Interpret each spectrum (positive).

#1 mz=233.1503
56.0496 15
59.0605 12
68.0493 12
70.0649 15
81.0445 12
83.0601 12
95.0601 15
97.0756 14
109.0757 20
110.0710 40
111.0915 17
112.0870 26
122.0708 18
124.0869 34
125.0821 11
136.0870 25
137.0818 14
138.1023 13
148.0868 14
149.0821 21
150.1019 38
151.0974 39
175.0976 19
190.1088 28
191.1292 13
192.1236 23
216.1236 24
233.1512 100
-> Ion formula C11H17N6+; adduct and structure open. This ion alone may not settle the call. RT 5.0 min.
Annotated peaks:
233.1512: precursor
216.1236: C11H14N5+ (loss of NH3)
192.1236: C9H14N5+ (loss of C2H3N)
191.1292: C10H15N4+ (loss of CH2N2)
190.1088: C9H12N5+ (loss of C2H5N)
175.0976: C9H11N4+ (loss of C2H6N2)
151.0974: C7H11N4+ (loss of C4H6N2)
150.1019: C8H12N3+ (loss of C3H5N3)
149.0821: C7H9N4+ (loss of C4H8N2)
148.0868: C8H10N3+ (loss of C3H7N3)
138.1023: C7H12N3+ (loss of C4H5N3)
137.0818: C6H9N4+ (loss of C5H8N2)
136.0870: C7H10N3+ (loss of C4H7N3)
125.0821: C5H9N4+ (loss of C6H8N2)
124.0869: C6H10N3+ (loss of C5H7N3)
122.0708: C6H8N3+ (loss of C5H9N3)
112.0870: C5H10N3+ (loss of C6H7N3)
111.0915: C6H11N2+ (loss of C5H6N4)
110.0710: C5H8N3+ (loss of C6H9N3)
109.0757: C6H9N2+ (loss of C5H8N4)
97.0756: C5H9N2+ (loss of C6H8N4)
95.0601: C5H7N2+ (loss of C6H10N4)
83.0601: C4H7N2+ (loss of C7H10N4)
81.0445: C4H5N2+ (loss of C7H12N4)
70.0649: C4H8N+ (loss of C7H9N5)
68.0493: C4H6N+ (loss of C7H11N5)
59.0605: C2H7N2+ (loss of C9H10N4)
56.0496: C3H6N+ (loss of C8H11N5)

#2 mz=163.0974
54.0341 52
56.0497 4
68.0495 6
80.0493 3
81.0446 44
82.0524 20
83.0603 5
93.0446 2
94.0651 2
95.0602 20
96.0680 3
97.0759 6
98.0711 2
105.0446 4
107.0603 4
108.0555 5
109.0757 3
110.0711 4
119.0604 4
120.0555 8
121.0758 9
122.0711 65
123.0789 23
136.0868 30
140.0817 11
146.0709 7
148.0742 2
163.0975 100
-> Ion formula C8H11N4+; adduct and structure open. RT 5.0 min.
Annotated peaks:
163.0975: precursor
146.0709: C8H8N3+ (loss of NH3)
136.0868: C7H10N3+ (loss of HCN)
123.0789: C6H9N3+•
122.0711: C6H8N3+ (loss of C2H3N)
121.0758: C7H9N2+ (loss of CH2N2)
120.0555: C6H6N3+ (loss of C2H5N)
119.0604: C7H7N2+ (loss of CH4N2)
110.0711: C5H8N3+ (loss of C3H3N)
109.0757: C6H9N2+ (loss of C2H2N2)
108.0555: C5H6N3+ (loss of C3H5N)
107.0603: C6H7N2+ (loss of C2H4N2)
105.0446: C6H5N2+ (loss of C2H6N2)
97.0759: C5H9N2+ (loss of C3H2N2)
95.0602: C5H7N2+ (loss of C3H4N2)
83.0603: C4H7N2+ (loss of C4H4N2)
81.0446: C4H5N2+ (loss of C4H6N2)
80.0493: C5H6N+ (loss of C3H5N3)
68.0495: C4H6N+ (loss of C4H5N3)
56.0497: C3H6N+ (loss of C5H5N3)
54.0341: C3H4N+ (loss of C5H7N3)

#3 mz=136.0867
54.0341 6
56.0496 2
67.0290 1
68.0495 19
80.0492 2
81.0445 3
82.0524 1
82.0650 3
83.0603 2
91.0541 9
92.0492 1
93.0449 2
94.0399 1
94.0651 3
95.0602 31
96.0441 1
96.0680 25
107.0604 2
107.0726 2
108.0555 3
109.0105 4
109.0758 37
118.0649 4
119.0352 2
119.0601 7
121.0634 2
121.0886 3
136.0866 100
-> Ion formula C7H10N3+; adduct and structure open. RT 5.1 min.
Annotated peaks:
136.0866: precursor
119.0601: C7H7N2+ (loss of NH3)
109.0758: C6H9N2+ (loss of HCN)
108.0555: C5H6N3+ (loss of C2H4)
107.0604: C6H7N2+ (loss of CH3N)
95.0602: C5H7N2+ (loss of C2H3N)
94.0651: C6H8N+ (loss of CH2N2)
93.0449: C5H5N2+ (loss of C2H5N)
83.0603: C4H7N2+ (loss of C3H3N)
82.0650: C5H8N+ (loss of C2H2N2)
81.0445: C4H5N2+ (loss of C3H5N)
80.0492: C5H6N+ (loss of C2H4N2)
68.0495: C4H6N+ (loss of C3H4N2)
56.0496: C3H6N+ (loss of C4H4N2)
54.0341: C3H4N+ (loss of C4H6N2)

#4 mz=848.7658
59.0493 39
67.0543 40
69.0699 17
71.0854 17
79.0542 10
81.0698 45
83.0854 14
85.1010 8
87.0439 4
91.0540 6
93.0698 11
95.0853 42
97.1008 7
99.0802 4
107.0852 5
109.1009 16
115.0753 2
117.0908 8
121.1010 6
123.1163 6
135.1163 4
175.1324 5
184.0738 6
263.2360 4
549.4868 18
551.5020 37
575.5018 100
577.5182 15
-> triacylglycerol; TG 50:2; C53H98O6; [M+NH4]+. RT 5.0 min.
Annotated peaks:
577.5182: C37H69O4+
575.5018: C37H67O4+
551.5020: C35H67O4+
549.4868: C35H65O4+
175.1324: C9H19O3+
123.1163: C9H15+
121.1010: C9H13+
117.0908: C6H13O2+
109.1009: C8H13+
107.0852: C8H11+
97.1008: C7H13+
95.0853: C7H11+
93.0698: C7H9+
91.0540: C7H7+
85.1010: C6H13+
83.0854: C6H11+
81.0698: C6H9+
79.0542: C6H7+
71.0854: C5H11+
69.0699: C5H9+
67.0543: C5H7+
59.0493: C3H7O+

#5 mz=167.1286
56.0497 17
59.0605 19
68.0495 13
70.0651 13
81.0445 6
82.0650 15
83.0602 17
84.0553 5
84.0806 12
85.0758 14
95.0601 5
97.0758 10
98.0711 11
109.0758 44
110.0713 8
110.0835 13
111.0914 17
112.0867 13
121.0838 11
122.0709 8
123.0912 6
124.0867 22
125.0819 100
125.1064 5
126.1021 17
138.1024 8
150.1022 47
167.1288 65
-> Ion formula C8H15N4+; adduct and structure open. RT 5.0 min.
Annotated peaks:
167.1288: precursor
150.1022: C8H12N3+ (loss of NH3)
138.1024: C7H12N3+ (loss of CH3N)
126.1021: C6H12N3+ (loss of C2H3N)
125.1064: C7H13N2+ (loss of CH2N2)
125.0819: C5H9N4+ (loss of C3H6)
124.0867: C6H10N3+ (loss of C2H5N)
123.0912: C7H11N2+ (loss of CH4N2)
122.0709: C6H8N3+ (loss of C2H7N)
112.0867: C5H10N3+ (loss of C3H5N)
111.0914: C6H11N2+ (loss of C2H4N2)
110.0713: C5H8N3+ (loss of C3H7N)
109.0758: C6H9N2+ (loss of C2H6N2)
98.0711: C4H8N3+ (loss of C4H7N)
97.0758: C5H9N2+ (loss of C3H6N2)
95.0601: C5H7N2+ (loss of C3H8N2)
85.0758: C4H9N2+ (loss of C4H6N2)
84.0806: C5H10N+ (loss of C3H5N3)
84.0553: C3H6N3+ (loss of C5H9N)
83.0602: C4H7N2+ (loss of C4H8N2)
82.0650: C5H8N+ (loss of C3H7N3)
81.0445: C4H5N2+ (loss of C4H10N2)
70.0651: C4H8N+ (loss of C4H7N3)
68.0495: C4H6N+ (loss of C4H9N3)
59.0605: C2H7N2+ (loss of C6H8N2)
56.0497: C3H6N+ (loss of C5H9N3)

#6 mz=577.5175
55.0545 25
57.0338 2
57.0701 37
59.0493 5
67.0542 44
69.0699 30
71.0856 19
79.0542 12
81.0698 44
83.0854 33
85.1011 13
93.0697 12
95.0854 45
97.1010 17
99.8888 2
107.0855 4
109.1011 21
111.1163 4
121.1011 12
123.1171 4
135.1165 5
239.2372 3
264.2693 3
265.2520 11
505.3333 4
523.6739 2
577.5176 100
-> Ion formula C37H69O4+; adduct and structure open. Likely class: Glycerolipids. RT 5.0 min.
Annotated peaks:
577.5176: precursor
265.2520: C18H33O+
239.2372: C16H31O+
135.1165: C10H15+
123.1171: C9H15+
121.1011: C9H13+
111.1163: C8H15+
109.1011: C8H13+
107.0855: C8H11+
97.1010: C7H13+
95.0854: C7H11+
93.0697: C7H9+
85.1011: C6H13+
83.0854: C6H11+
81.0698: C6H9+
79.0542: C6H7+
71.0856: C5H11+
69.0699: C5H9+
67.0542: C5H7+
59.0493: C3H7O+
57.0701: C4H9+
57.0338: C3H5O+
55.0545: C4H7+

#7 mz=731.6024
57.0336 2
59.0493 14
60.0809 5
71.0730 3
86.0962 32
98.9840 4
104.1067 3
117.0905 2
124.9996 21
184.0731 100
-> [M+H]+ of SM 36:1;O2, C41H83N2O6P (rule-based lipid annotation). RT 5.0 min.
Annotated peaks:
184.0731: C5H15NO4P+
124.9996: C2H6O4P+
86.0962: C5H12N+
60.0809: C3H10N+
59.0493: C3H7O+

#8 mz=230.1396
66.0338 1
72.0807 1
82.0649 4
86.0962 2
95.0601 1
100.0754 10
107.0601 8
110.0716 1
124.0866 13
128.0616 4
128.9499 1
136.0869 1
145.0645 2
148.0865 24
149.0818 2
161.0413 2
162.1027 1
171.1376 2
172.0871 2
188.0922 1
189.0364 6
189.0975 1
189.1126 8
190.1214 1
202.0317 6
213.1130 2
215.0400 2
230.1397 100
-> Ion formula C12H16N5+; adduct and structure open. RT 5.0 min.
Annotated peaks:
230.1397: precursor
213.1130: C12H13N4+ (loss of NH3)
189.1126: C10H13N4+ (loss of C2H3N)
188.0922: C9H10N5+ (loss of C3H6)
172.0871: C10H10N3+ (loss of C2H6N2)
162.1027: C9H12N3+ (loss of C3H4N2)
149.0818: C7H9N4+ (loss of C5H7N)
148.0865: C8H10N3+ (loss of C4H6N2)
136.0869: C7H10N3+ (loss of C5H6N2)
124.0866: C6H10N3+ (loss of C6H6N2)
110.0716: C5H8N3+ (loss of C7H8N2)
107.0601: C6H7N2+ (loss of C6H9N3)
95.0601: C5H7N2+ (loss of C7H9N3)
86.0962: C5H12N+ (loss of C7H4N4)
82.0649: C5H8N+ (loss of C7H8N4)
72.0807: C4H10N+ (loss of C8H6N4)
66.0338: C4H4N+ (loss of C8H12N4)

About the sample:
Source: Mus musculus
Mass spectrometer: Q Exactive
Sample: material: colon contents; treatment: uninfected control; time: 89 days post infection; method: reverse phase C8, positive ESI, Q Exactive Plus, ddMS2
Study: Mice GIMap Large-Intestine Positive
Accession: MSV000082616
